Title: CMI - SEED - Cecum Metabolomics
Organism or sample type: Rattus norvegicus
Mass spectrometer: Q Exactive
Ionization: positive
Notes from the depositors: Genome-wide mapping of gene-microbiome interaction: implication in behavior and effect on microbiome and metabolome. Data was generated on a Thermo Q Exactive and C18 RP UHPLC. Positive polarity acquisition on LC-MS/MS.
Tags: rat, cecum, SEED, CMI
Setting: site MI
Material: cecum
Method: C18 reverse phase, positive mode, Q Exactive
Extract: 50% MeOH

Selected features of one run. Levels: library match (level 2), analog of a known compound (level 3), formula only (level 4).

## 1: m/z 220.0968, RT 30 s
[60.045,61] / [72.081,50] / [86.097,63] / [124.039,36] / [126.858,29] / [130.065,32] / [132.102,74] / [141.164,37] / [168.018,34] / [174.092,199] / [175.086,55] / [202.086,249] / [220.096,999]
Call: The ion is C12H14NO3+. Estimated probability 0.99.
Peak formulas, by exact mass: m/z 60.045 C2H6NO+ (C10H8O2 lost); m/z 72.081 C4H10N+ (C8H4O3 lost); m/z 124.039 C6H6NO2+ (C6H8O lost); m/z 130.065 C9H8N+ (C3H6O3 lost); m/z 174.092 C11H12NO+ (CH2O2 lost); m/z 202.086 C12H12NO2+ (H2O lost); m/z 220.096 C12H14NO3+ precursor

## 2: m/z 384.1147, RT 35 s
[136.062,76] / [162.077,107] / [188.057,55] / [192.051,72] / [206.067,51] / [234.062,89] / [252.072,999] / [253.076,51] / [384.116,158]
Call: S-N6-succinyladenosine, C14H17N5O8, [M+H]+, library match (level 2). SMILES O=C(O)CC(Nc1ncnc2c1ncn2C1OC(CO)C(O)C1O)C(=O)O. (Nucleosides, nucleotides, and analogues > Purine nucleosides).
Peak formulas, by exact mass: m/z 136.062 C5H6N5+ protonated adenine; m/z 162.077 C7H8N5+; m/z 188.057 C8H6N5O+ (C6H12O7 lost); m/z 192.051 C7H6N5O2+ (C7H12O6 lost); m/z 206.067 C8H8N5O2+ (C6H10O6 lost); m/z 234.062 C9H8N5O3+ (C5H10O5 lost); m/z 252.072 C9H10N5O4+ (*n1cnc2c(NC(CC(=O)O)C(=O)O)ncnc21); m/z 384.116 C14H18N5O8+ precursor

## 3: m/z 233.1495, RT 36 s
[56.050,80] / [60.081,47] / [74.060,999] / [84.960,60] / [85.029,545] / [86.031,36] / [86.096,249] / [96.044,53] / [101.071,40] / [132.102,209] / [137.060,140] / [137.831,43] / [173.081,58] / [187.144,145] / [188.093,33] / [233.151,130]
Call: C10H21N2O4+; most likely C10H20N2O4 as [M+H]+. No structure assigned. Likely class: Carboxylic acids and derivatives. Estimated probability 0.98.
Peak formulas, by exact mass: m/z 56.050 C3H6N+ (C7H15NO4 lost); m/z 60.081 C3H10N+ (C7H11NO4 lost); m/z 74.060 C3H8NO+ (C7H13NO3 lost); m/z 85.029 C4H5O2+ (C6H16N2O2 lost); m/z 86.096 C5H12N+ (C5H9NO4 lost); m/z 96.044 C5H6NO+ (C5H15NO3 lost); m/z 132.102 C6H14NO2+ (C4H7NO2 lost); m/z 137.060 C8H9O2+ (C2H12N2O2 lost); m/z 173.081 C8H13O4+ (C2H8N2 lost); m/z 187.144 C9H19N2O2+ (CH2O2 lost); m/z 233.151 C10H21N2O4+ precursor

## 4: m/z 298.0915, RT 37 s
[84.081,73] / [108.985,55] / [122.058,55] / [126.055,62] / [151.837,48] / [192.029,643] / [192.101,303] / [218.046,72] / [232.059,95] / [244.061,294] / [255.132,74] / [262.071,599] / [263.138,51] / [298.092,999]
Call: C13H16NO7+; most likely C13H15NO7 as [M+H]+. No structure assigned. Estimated probability 0.84.
Peak formulas, by exact mass: m/z 84.081 C5H10N+; m/z 126.055 C6H8NO2+ (C7H8O5 lost); m/z 192.029 C9H6NO4+ (C4H10O3 lost); m/z 192.101 C11H14NO2+ (C2H2O5 lost); m/z 232.059 C12H10NO4+ (CH6O3 lost); m/z 244.061 C13H10NO4+ (3 H2O lost); m/z 262.071 C13H12NO5+ (2 H2O lost); m/z 298.092 C13H16NO7+ precursor

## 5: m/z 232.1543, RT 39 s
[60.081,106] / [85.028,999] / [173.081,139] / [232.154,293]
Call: Lipid CAR 4:0 (C11H22NO4, [M]+), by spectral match. The spectrum gives chain length, not branching or attachment site. Class: acylcarnitine.
Peak formulas, by exact mass: m/z 60.081 C3H10N+ (C8H12O4 lost); m/z 85.028 C4H5O2+ (C7H17NO2 lost); m/z 173.081 C8H13O4+ (C3H9N lost); m/z 232.154 C11H22NO4+ precursor

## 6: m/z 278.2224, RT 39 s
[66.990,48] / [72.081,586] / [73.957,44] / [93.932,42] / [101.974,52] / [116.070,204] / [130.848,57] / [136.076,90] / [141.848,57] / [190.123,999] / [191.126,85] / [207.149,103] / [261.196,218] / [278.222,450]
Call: C16H28N3O+; most likely C16H27N3O as [M+H]+. No structure assigned. Estimated probability 0.93.
Peak formulas, by exact mass: m/z 72.081 C4H10N+; m/z 136.076 C8H10NO+ (C8H18N2 lost); m/z 190.123 C12H16NO+ (C4H12N2 lost); m/z 207.149 C12H19N2O+ (C4H9N lost); m/z 261.196 C16H25N2O+ (NH3 lost); m/z 278.222 C16H28N3O+ precursor
Ranked candidates for C16H27N3O [M+H]+: NCCCCNCCCNC(=O)CCc1ccccc1 (in silico) (0.14); CCc1ccc(C(=O)NCCCNCCCCN)cc1 (in silico) (0.05); NCCCNCCCCNC(=O)CCc1ccccc1 (in silico) (0.03); none of these (0.78)

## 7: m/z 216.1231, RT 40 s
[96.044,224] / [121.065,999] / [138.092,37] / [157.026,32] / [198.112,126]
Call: C10H18NO4+; most likely C10H17NO4 as [M+H]+. No structure assigned. Estimated probability 0.86.
Peak formulas, by exact mass: m/z 96.044 C5H6NO+ (C5H12O3 lost); m/z 121.065 C8H9O+ (C2H9NO3 lost); m/z 198.112 C10H16NO3+ (H2O lost)

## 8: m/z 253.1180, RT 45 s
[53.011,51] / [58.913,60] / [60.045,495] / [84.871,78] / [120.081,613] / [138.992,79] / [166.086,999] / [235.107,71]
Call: Ser-phe, NC(CO)C(=O)NC(Cc1ccccc1)C(=O)O or a close isomer (C12H16N2O4, [M+H]+). Likely class: Carboxylic acids and derivatives. Estimated probability 0.91.
Peak formulas, by exact mass: m/z 60.045 C2H6NO+ (C10H11NO3 lost); m/z 120.081 C8H10N+ (C4H7NO4 lost); m/z 166.086 C9H12NO2+ (C3H5NO2 lost); m/z 235.107 C12H15N2O3+ (H2O lost)
Ranked candidates for C12H16N2O4 [M+H]+: Ser-phe, NC(CO)C(=O)NC(Cc1ccccc1)C(=O)O (0.91); none of these (0.09)

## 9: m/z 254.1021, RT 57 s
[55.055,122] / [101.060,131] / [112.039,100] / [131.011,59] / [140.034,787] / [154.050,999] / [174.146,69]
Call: The ion is C12H16NO5+. Likely class: Pyridines and derivatives. Estimated probability 0.99.
Peak formulas, by exact mass: m/z 55.055 C4H7+ (C8H9NO5 lost); m/z 101.060 C5H9O2+ (C7H7NO3 lost); m/z 112.039 C5H6NO2+ (C7H10O3 lost); m/z 140.034 C6H6NO3+ (C6H10O2 lost); m/z 154.050 C7H8NO3+ (C5H8O2 lost)

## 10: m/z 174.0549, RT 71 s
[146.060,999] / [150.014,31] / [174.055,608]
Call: C10H8NO2+; most likely C10H7NO2 as [M+H]+. No structure assigned. Estimated probability 0.95.
Peak formulas, by exact mass: m/z 146.060 C9H8NO+ (CO lost); m/z 174.055 C10H8NO2+ precursor
Ranked candidates for C10H7NO2 [M+H]+: 2-quinolinecarboxylic acid, O=C(O)c1ccc2ccccc2n1 (0.47); none of these (0.53)

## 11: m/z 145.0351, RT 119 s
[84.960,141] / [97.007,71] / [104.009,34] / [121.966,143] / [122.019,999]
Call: Unknown.

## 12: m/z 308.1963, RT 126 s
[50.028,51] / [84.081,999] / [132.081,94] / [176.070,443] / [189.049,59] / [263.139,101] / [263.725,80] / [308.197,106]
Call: The ion is C16H26N3O3+. Estimated probability 0.98.
Peak formulas, by exact mass: m/z 84.081 C5H10N+; m/z 132.081 C9H10N+ (C7H16N2O3 lost); m/z 176.070 C10H10NO2+ (C6H16N2O lost); m/z 263.139 C14H19N2O3+ (C2H7N lost); m/z 308.197 C16H26N3O3+ precursor
